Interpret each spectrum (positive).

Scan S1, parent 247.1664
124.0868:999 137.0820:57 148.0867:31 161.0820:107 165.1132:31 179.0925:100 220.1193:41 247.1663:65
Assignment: Composition C12H19N6+; not identified further. RT 11.5 min.
Peak assignments: m/z 124.0868 C6H10N3+ | m/z 137.0820 C6H9N4+ | m/z 161.0820 C8H9N4+ | m/z 247.1663 C12H19N6+ (precursor)

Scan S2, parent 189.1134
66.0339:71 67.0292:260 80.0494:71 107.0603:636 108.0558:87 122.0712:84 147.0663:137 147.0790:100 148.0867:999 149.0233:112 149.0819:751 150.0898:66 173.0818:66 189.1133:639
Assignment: Composition C10H13N4+; not identified further. RT 11.4 min.
Peak assignments: m/z 66.0339 C4H4N+ | m/z 67.0292 C3H3N2+ | m/z 80.0494 C5H6N+ | m/z 107.0603 C6H7N2+ | m/z 108.0558 C5H6N3+ | m/z 122.0712 C6H8N3+ | m/z 147.0663 C7H7N4+ | m/z 148.0867 C8H10N3+ | m/z 149.0819 C7H9N4+ | m/z 173.0818 C9H9N4+ | m/z 189.1133 C10H13N4+ (precursor)

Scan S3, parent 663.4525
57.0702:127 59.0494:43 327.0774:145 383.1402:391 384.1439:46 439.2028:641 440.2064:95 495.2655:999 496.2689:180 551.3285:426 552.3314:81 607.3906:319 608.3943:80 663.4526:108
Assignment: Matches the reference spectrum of Tris(2,4-di-tert-butylphenyl)phosphate. Formula C42H63O4P, ion [M+H]+, structure CC(C)(C)c1ccc(OP(=O)(Oc2ccc(C(C)(C)C)cc2C(C)(C)C)Oc2ccc(C(C)(C)C)cc2C(C)(C)C)c(C(C)(C)C)c1. RT 11.2 min.
Peak assignments: m/z 327.0774 C18H16O4P+ | m/z 383.1402 C22H24O4P+ | m/z 439.2028 C26H32O4P+ | m/z 495.2655 C30H40O4P+ | m/z 551.3285 C34H48O4P+ | m/z 607.3906 C38H56O4P+ | m/z 663.4526 C42H64O4P+ (precursor)

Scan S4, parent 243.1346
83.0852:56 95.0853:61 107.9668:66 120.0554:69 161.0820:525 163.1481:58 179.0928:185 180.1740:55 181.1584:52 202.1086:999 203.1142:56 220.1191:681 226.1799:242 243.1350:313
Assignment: Composition C12H15N6+; not identified further. This ion alone may not settle the call. RT 11.3 min.
Peak assignments: m/z 83.0852 C6H11+ | m/z 95.0853 C7H11+ | m/z 120.0554 C6H6N3+ | m/z 161.0820 C8H9N4+ | m/z 202.1086 C10H12N5+ | m/z 243.1350 C12H15N6+ (precursor)

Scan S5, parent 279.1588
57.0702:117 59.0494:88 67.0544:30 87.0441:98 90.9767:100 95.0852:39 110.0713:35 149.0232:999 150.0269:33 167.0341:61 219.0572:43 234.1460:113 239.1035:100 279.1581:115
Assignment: C16H23O4+; most likely C16H22O4 as [M+H]+. No structure assigned. RT 11.5 min.
Candidates for C16H22O4 [M+H]+, with the chance of each: 0.05 MEHP, CCCCC(CC)COC(=O)c1ccccc1C(=O)O | 0.05 Dibutyl phthalate, CCCCOC(=O)c1ccccc1C(=O)OCCCC | 0.04 Diisobutyl phthalate, CC(C)COC(=O)c1ccccc1C(=O)OCC(C)C | 0.86 something else
Peak assignments: m/z 57.0702 C4H9+ | m/z 59.0494 C3H7O+ | m/z 87.0441 C4H7O2+ | m/z 149.0232 C8H5O3+ | m/z 167.0341 C8H7O4+ | m/z 279.1581 C16H23O4+ (precursor)

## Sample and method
Source given for the study: built environment
Mass spectrometer: Q Exactive
Preparation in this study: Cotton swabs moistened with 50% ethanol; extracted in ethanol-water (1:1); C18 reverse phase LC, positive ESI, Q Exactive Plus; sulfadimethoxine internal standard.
Material: plastic surface swab
Method: C18 positive ESI Q Exactive Plus
Setting: research building
Extract: 50% ethanol
Surface location: water_fountain
Project: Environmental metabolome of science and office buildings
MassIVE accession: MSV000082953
